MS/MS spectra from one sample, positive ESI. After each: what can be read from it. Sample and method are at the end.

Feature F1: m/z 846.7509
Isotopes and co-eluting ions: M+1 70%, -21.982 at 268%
573.487;100 [C37H65O4+], 549.487;94 [C35H65O4+], 575.502;79 [C37H67O4+], 547.471;41 [C35H63O4+], 601.518;33 [C39H69O4+], 95.085;23, 81.069;19 [C6H9+], 109.101;14 [C8H13+], 551.501;13, 123.117;11 [C9H15+], 83.085;10 [C6H11+], 97.101;10 [C7H13+], 263.236;10 [C18H31O+], 135.117;10 [C10H15+]
ID: C53H100NO6+; most likely C53H96O6 as [M+NH4]+. No structure assigned. Retention time: 1021 s. Collision energy 25.

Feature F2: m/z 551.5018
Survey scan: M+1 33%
551.502;100 [precursor], 95.086;20 [C7H11+], 85.102;14 [C6H13+], 239.236;14 [C16H31O+], 109.101;13 [C8H13+], 81.070;12 [C6H9+], 83.086;11 [C6H11+], 123.117;8 [C9H15+], 97.101;7 [C7H13+], 495.265;6, 439.203;4, 137.132;3 [C10H17+], 111.117;3 [C8H15+], 267.211;3 [C20H27+]
ID: Composition C35H67O4+; not identified further. Retention time: 1022 s. Collision energy 25.

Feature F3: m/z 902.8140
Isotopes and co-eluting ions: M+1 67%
603.534;100 [C39H71O4+], 601.518;44 [C39H69O4+], 605.549;43 [C39H73O4+], 95.086;13 [C7H11+], 81.070;11 [C6H9+], 629.550;10 [C41H73O4+], 109.101;8 [C8H13+], 265.252;8 [C18H33O+], 575.502;7 [C37H67O4+], 83.086;7 [C6H11+], 97.101;6 [C7H13+], 121.101;6 [C9H13+], 123.117;5 [C9H15+], 135.117;5 [C10H15+]
ID: Lipid: TG 54:3 (C57H104O6, [M+NH4]+). Retention time: 1023 s. Collision energy 25.

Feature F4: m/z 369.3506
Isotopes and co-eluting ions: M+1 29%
369.350;100 [precursor], 161.132;26 [C12H17+], 147.116;20 [C11H15+], 135.117;16 [C10H15+], 109.101;12 [C8H13+], 175.148;11 [C13H19+], 149.132;11 [C11H17+], 95.086;11 [C7H11+], 81.070;10 [C6H9+], 215.179;9 [C16H23+], 243.210;7 [C18H27+], 189.163;7 [C14H21+], 163.148;6 [C12H19+], 259.241;6
ID: Composition C27H45+; not identified further. Likely class: Steroids and steroid derivatives. Retention time: 1023 s. Collision energy 25.

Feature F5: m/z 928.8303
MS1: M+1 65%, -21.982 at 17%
629.550;100 [C41H73O4+], 631.565;74 [C41H75O4+], 601.519;65 [C39H69O4+], 627.534;56 [C41H71O4+], 605.550;56 [C39H73O4+], 607.565;46 [C39H75O4+], 95.086;37 [C7H11+], 81.070;33 [C6H9+], 341.304;32, 109.101;25 [C8H13+], 203.179;19 [C15H23+], 603.534;19 [C39H71O4+], 121.101;18 [C9H13+], 83.086;18 [C6H11+]
ID: Level 3: TG 56:4 | C59H106O6 | [M+NH4]+. Retention time: 1024 s. Collision energy 25.

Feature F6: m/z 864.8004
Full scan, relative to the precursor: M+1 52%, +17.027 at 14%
591.534;100 [C38H71O4+], 577.518;74 [C37H69O4+], 565.518;66 [C36H69O4+], 95.086;13 [C7H11+], 551.503;12 [C35H67O4+], 563.502;12, 109.101;10 [C8H13+], 83.086;9 [C6H11+], 81.070;9 [C6H9+], 265.252;7 [C18H33O+], 239.237;7 [C16H31O+], 97.101;7 [C7H13+], 85.102;6 [C6H13+], 123.117;6 [C9H15+]
ID: triacylglycerol; TG 51:1; C54H102O6; [M+NH4]+. Retention time: 1025 s. Collision energy 25.

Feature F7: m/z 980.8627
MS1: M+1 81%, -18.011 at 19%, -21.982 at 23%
659.597;100 [C43H79O4+], 681.582;55 [C45H77O4+], 95.086;50 [C7H11+], 605.549;47 [C39H73O4+], 81.070;42 [C6H9+], 203.179;38 [C15H23+], 679.565;34 [C45H75O4+], 109.101;32 [C8H13+], 121.101;28 [C9H13+], 631.565;26 [C41H75O4+], 633.580;26 [C41H77O4+], 653.549;25 [C43H73O4+], 339.289;24 [C21H39O3+], 83.086;22 [C6H11+]
ID: Lipid: TG 60:6 (C63H110O6, [M+NH4]+). Retention time: 1025 s. Collision energy 25.

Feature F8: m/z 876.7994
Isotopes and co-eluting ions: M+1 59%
577.518;100 [C37H69O4+], 603.534;88 [C39H71O4+], 575.503;41 [C37H67O4+], 579.533;40, 95.086;13 [C7H11+], 81.070;10 [C6H9+], 109.101;8 [C8H13+], 265.252;7 [C18H33O+], 83.086;7 [C6H11+], 97.101;7 [C7H13+], 239.237;5 [C16H31O+], 123.117;5 [C9H15+], 85.102;4 [C6H13+], 121.101;4
ID: triacylglycerol; TG 52:2; C55H102O6; [M+NH4]+. Sum composition; the individual chains are not resolved. Retention time: 1025 s. Collision energy 25.

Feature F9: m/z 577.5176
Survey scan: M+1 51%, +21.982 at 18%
577.518;100 [precursor], 95.086;18 [C7H11+], 81.070;14 [C6H9+], 83.086;12 [C6H11+], 109.101;11 [C8H13+], 97.101;9 [C7H13+], 265.252;7 [C18H33O+], 85.102;7 [C6H13+], 239.236;7, 121.101;6 [C9H13+], 123.117;6 [C9H15+], 135.117;5 [C10H15+], 111.117;4 [C8H15+], 137.132;3 [C10H17+]
ID: Composition C37H69O4+; not identified further. Retention time: 1025 s. Collision energy 25.

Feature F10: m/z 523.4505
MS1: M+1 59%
267.210;100 [C20H27+], 211.148;20 [C16H19+], 145.101;19 [C11H13+], 123.117;12 [C9H15+], 197.132;12 [C15H17+], 185.132;7 [C14H17+], 171.116;6 [C13H15+], 169.101;6 [C13H13+], 95.086;5 [C7H11+], 109.101;5 [C8H13+], 157.101;4 [C12H13+], 183.117;4 [C14H15+], 173.132;4 [C13H17+], 225.163;4
ID: Composition C36H59O2+; not identified further. Retention time: 1025 s. Collision energy 25.

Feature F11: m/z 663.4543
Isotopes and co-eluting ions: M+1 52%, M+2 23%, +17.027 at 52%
495.265;100 [C30H40O4P+], 551.327;71 [C34H48O4P+], 607.390;42 [C38H56O4P+], 439.202;21 [C26H32O4P+], 663.454;10 [precursor], 383.140;2 [C22H24O4P+], 341.304;1, 342.308;1
ID: Tris(2,4-di-tert-butylphenyl)phosphate, C42H63O4P, [M+H]+, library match (level 2). SMILES CC(C)(C)c1ccc(OP(=O)(Oc2ccc(C(C)(C)C)cc2C(C)(C)C)Oc2ccc(C(C)(C)C)cc2C(C)(C)C)c(C(C)(C)C)c1 Regioisomers cannot be ruled out by MS2. Retention time: 1026 s. Collision energy 25.

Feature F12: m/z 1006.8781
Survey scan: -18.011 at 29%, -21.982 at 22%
685.612;100 [C45H81O4+], 95.086;34 [C7H11+], 81.070;34 [C6H9+], 203.179;30 [C15H23+], 709.612;27 [C47H81O4+], 623.502;23, 109.101;20 [C8H13+], 269.225;18, 121.101;17 [C9H13+], 119.085;17 [C9H11+], 133.101;17 [C10H13+], 287.235;16, 337.273;16, 93.070;16 [C7H9+]
ID: [M+NH4]+ of TG 62:7, C65H112O6 (rule-based lipid annotation). Retention time: 1026 s. Collision energy 25.

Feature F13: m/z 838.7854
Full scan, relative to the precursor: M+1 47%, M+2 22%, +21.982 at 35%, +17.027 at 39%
565.517;100, 551.502;46, 537.486;11, 579.532;9, 95.086;9 [C7H11+], 109.101;7 [C8H13+], 239.237;6 [C16H31O+], 85.102;5 [C6H13+], 81.070;5 [C6H9+], 83.086;5 [C6H11+], 97.101;5 [C7H13+], 123.117;4, 184.073;2, 253.251;2
ID: triacylglycerol; TG 49:0; C52H100O6; [M+NH4]+. Only the total of carbons and double bonds is known. Retention time: 1026 s. Collision energy 25.

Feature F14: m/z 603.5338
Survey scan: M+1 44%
603.534;100 [precursor], 95.086;20 [C7H11+], 81.070;15 [C6H9+], 83.086;13 [C6H11+], 265.252;13 [C18H33O+], 109.101;12 [C8H13+], 97.101;11 [C7H13+], 121.101;11 [C9H13+], 135.117;11 [C10H15+], 111.117;6 [C8H15+], 149.132;6 [C11H17+], 123.117;5 [C9H15+], 247.242;5 [C18H31+], 93.070;4 [C7H9+]
ID: Composition C39H71O4+; not identified further. Retention time: 1027 s. Collision energy 25.

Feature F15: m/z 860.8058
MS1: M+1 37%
587.540;100 [C39H71O3+], 563.533;94, 601.518;63, 575.502;59 [C37H67O4+], 85.102;53 [C6H13+], 565.555;48 [C37H73O3+], 561.490;47 [C36H65O4+], 97.101;40 [C7H13+], 95.086;39 [C7H11+], 83.086;37 [C6H11+], 81.070;35 [C6H9+], 109.101;26 [C8H13+], 111.117;23 [C8H15+], 123.117;19 [C9H15+]
ID: C55H106NO5+; most likely C55H102O5 as [M+NH4]+. No structure assigned. Likely class: Glycerolipids. Retention time: 1028 s. Collision energy 25.

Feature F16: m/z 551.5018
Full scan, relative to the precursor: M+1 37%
551.502;100 [precursor], 95.086;20 [C7H11+], 85.102;14 [C6H13+], 239.236;14 [C16H31O+], 109.101;13 [C8H13+], 81.070;13 [C6H9+], 83.086;12 [C6H11+], 123.117;8 [C9H15+], 97.101;7 [C7H13+], 495.264;5, 137.132;3 [C10H17+], 111.117;3 [C8H15+], 439.203;2, 151.148;2 [C11H19+]
ID: Composition C35H67O4+; not identified further. Retention time: 1029 s. Collision energy 25.

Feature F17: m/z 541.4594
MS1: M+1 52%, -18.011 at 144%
267.210;100 [C20H27+], 285.221;73, 95.049;57 [C6H7O+], 215.179;31 [C16H23+], 211.148;26 [C16H19+], 197.132;20 [C15H17+], 175.148;18 [C13H19+], 119.085;14 [C9H11+], 159.117;13 [C12H15+], 185.132;12 [C14H17+], 109.101;11 [C8H13+], 541.457;11 [precursor], 145.101;11 [C11H13+], 109.065;11 [C7H9O+]
ID: Composition C36H61O3+; not identified further. Retention time: 1029 s. Collision energy 25.

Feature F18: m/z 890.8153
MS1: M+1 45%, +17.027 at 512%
591.534;100 [C38H71O4+], 603.534;60 [C39H71O4+], 617.550;56 [C40H73O4+], 593.550;40 [C38H73O4+], 577.518;32 [C37H69O4+], 575.502;28 [C37H67O4+], 589.519;25 [C38H69O4+], 95.086;20 [C7H11+], 81.070;15 [C6H9+], 109.101;14 [C8H13+], 97.101;11 [C7H13+], 83.086;11 [C6H11+], 265.251;8, 123.117;7 [C9H15+]
ID: triacylglycerol; TG 53:2; C56H104O6; [M+NH4]+. Retention time: 1029 s. Collision energy 25.

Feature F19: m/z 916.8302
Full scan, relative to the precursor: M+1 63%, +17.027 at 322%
617.550;100 [C40H73O4+], 619.565;64 [C40H75O4+], 601.518;52 [C39H69O4+], 603.534;41 [C39H71O4+], 95.086;20 [C7H11+], 615.534;19 [C40H71O4+], 81.070;17 [C6H9+], 109.101;14 [C8H13+], 83.086;10 [C6H11+], 97.101;10 [C7H13+], 121.101;8 [C9H13+], 265.250;8, 123.117;8 [C9H15+], 135.117;8 [C10H15+]
ID: Level 3: TG 55:3 | C58H106O6 | [M+NH4]+. Sum composition; the individual chains are not resolved. Retention time: 1030 s. Collision energy 25.

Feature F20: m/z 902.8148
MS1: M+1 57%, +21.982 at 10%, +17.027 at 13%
603.534;100 [C39H71O4+], 605.549;39 [C39H73O4+], 601.519;36 [C39H69O4+], 95.086;13 [C7H11+], 81.070;11 [C6H9+], 629.550;10 [C41H73O4+], 265.252;9 [C18H33O+], 109.101;8 [C8H13+], 575.502;7 [C37H67O4+], 97.101;6 [C7H13+], 83.086;6 [C6H11+], 121.101;6 [C9H13+], 135.117;5 [C10H15+], 123.117;4 [C9H15+]
ID: Level 3: TG 54:3 | C57H104O6 | [M+NH4]+. Retention time: 1030 s. Collision energy 25.

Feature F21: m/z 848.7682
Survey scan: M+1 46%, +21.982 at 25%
575.502;100 [C37H67O4+], 551.502;48, 95.086;11 [C7H11+], 81.070;9 [C6H9+], 549.485;8, 109.101;7 [C8H13+], 577.517;6, 239.236;6, 85.102;5 [C6H13+], 83.086;5 [C6H11+], 263.237;5 [C18H31O+], 123.117;4 [C9H15+], 603.534;4, 97.102;4
ID: [M+NH4]+ of TG 50:2, C53H98O6 (rule-based lipid annotation). Retention time: 1030 s. Collision energy 25.

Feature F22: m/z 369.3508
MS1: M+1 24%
369.351;100 [precursor], 161.132;24 [C12H17+], 147.117;18 [C11H15+], 135.117;16 [C10H15+], 175.148;11 [C13H19+], 109.101;11 [C8H13+], 149.132;11 [C11H17+], 81.070;10 [C6H9+], 95.086;10 [C7H11+], 243.210;7, 215.179;7 [C16H23+], 189.163;7, 163.147;7, 203.179;6 [C15H23+]
ID: Composition C27H45+; not identified further. Likely class: Steroids and steroid derivatives. Retention time: 1030 s. Collision energy 25.

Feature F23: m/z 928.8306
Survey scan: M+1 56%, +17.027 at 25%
607.565;100 [C39H75O4+], 629.550;71 [C41H73O4+], 627.534;67 [C41H71O4+], 631.565;57 [C41H75O4+], 601.518;52 [C39H69O4+], 341.304;46, 95.086;40 [C7H11+], 203.179;38 [C15H23+], 81.070;32 [C6H9+], 269.226;23 [C20H29+], 109.101;22 [C8H13+], 287.236;19 [C20H31O+], 83.086;18 [C6H11+], 97.102;17 [C7H13+]
ID: Level 3: TG 56:4 | C59H106O6 | [M+NH4]+. Retention time: 1032 s. Collision energy 25.

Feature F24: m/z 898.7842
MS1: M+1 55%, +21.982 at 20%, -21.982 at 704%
601.518;100 [C39H69O4+], 599.503;56 [C39H67O4+], 95.086;16 [C7H11+], 81.070;15 [C6H9+], 577.517;11, 109.101;9 [C8H13+], 263.236;9, 121.101;7 [C9H13+], 123.117;6 [C9H15+], 83.086;6 [C6H11+], 135.117;6 [C10H15+], 625.518;6 [C41H69O4+], 265.252;6, 97.102;5 [C7H13+]
ID: Level 3: TG 54:5 | C57H100O6 | [M+NH4]+. Retention time: 1032 s. Collision energy 25.

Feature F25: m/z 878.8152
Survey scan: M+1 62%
577.518;100 [C37H69O4+], 579.534;92 [C37H71O4+], 605.549;83 [C39H73O4+], 95.086;15 [C7H11+], 109.101;11 [C8H13+], 81.070;10 [C6H9+], 83.086;9 [C6H11+], 97.101;9 [C7H13+], 265.252;8 [C18H33O+], 85.102;7 [C6H13+], 239.236;7 [C16H31O+], 123.117;6 [C9H15+], 111.117;4 [C8H15+], 267.267;4
ID: triacylglycerol; TG 52:1; C55H104O6; [M+NH4]+. Retention time: 1032 s. Collision energy 25.

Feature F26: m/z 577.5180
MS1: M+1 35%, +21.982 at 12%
577.518;100 [precursor], 95.086;21 [C7H11+], 81.070;14 [C6H9+], 83.086;12 [C6H11+], 109.101;12 [C8H13+], 97.101;10 [C7H13+], 85.102;8 [C6H13+], 265.252;8, 239.236;7 [C16H31O+], 121.101;6 [C9H13+], 135.117;6 [C10H15+], 123.117;6 [C9H15+], 111.117;4 [C8H15+], 137.132;3 [C10H17+]
ID: Composition C37H69O4+; not identified further. Retention time: 1032 s. Collision energy 25.

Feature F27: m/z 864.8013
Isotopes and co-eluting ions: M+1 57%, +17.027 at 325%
591.534;100 [C38H71O4+], 565.518;85 [C36H69O4+], 577.518;85 [C37H69O4+], 102.128;65, 95.086;16 [C7H11+], 563.503;16 [C36H67O4+], 83.086;11 [C6H11+], 81.070;11 [C6H9+], 579.532;10, 109.101;10 [C8H13+], 551.502;9 [C35H67O4+], 97.101;9 [C7H13+], 605.549;8 [C39H73O4+], 265.252;8 [C18H33O+]
ID: Composition C54H106NO6+; not identified further. Likely class: Glycerolipids. Retention time: 1032 s. Collision energy 25.

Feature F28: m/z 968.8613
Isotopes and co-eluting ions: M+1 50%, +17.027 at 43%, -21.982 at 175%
647.597;100 [C42H79O4+], 88.113;42, 203.179;34 [C15H23+], 95.086;28 [C7H11+], 81.070;25 [C6H9+], 269.226;20, 653.551;18 [C43H73O4+], 119.086;18 [C9H11+], 109.101;18 [C8H13+], 287.236;16 [C20H31O+], 669.580;16 [C44H77O4+], 133.101;16 [C10H13+], 97.102;15 [C7H13+], 121.101;15 [C9H13+]
ID: Composition C62H114NO6+; not identified further. Likely class: Glycerolipids. Retention time: 1033 s. Collision energy 25.

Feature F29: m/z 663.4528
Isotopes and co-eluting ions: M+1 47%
495.265;100 [C30H40O4P+], 551.327;73 [C34H48O4P+], 607.390;41 [C38H56O4P+], 439.202;20 [C26H32O4P+], 663.452;11 [precursor], 383.140;2 [C22H24O4P+], 342.308;2, 341.305;2, 137.826;1
ID: C42H63O4P, seen as [M+H]+. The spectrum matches Tris(2,4-di-tert-butylphenyl)phosphate, CC(C)(C)c1ccc(OP(=O)(Oc2ccc(C(C)(C)C)cc2C(C)(C)C)Oc2ccc(C(C)(C)C)cc2C(C)(C)C)c(C(C)(C)C)c1 (MSI level 2). Retention time: 1033 s. Collision energy 25.

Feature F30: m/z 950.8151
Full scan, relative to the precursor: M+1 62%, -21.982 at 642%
88.112;100 [C5H14N+], 89.116;17, 605.549;16, 950.829;15, 651.532;15 [C41H72NaO4+], 603.534;13, 102.128;12 [C6H16N+], 95.086;10 [C7H11+], 81.070;10 [C6H9+], 601.519;7, 653.548;7 [C41H74NaO4+], 109.101;7 [C8H13+], 121.101;6 [C9H13+], 83.086;5 [C6H11+]
ID: Composition C59H109NNaO6+; not identified further. This ion alone may not settle the call. Retention time: 1033 s. Collision energy 25.

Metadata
Source: Mus musculus
Mass spectrometer: Thermo Q Exactive Plus Orbitrap
Method: positive mode, reversed phase C18
Genotype: wild type
Treatment: 24 h fasting then N-acetylcysteine
Time: 3 h NAC
Material: liver
This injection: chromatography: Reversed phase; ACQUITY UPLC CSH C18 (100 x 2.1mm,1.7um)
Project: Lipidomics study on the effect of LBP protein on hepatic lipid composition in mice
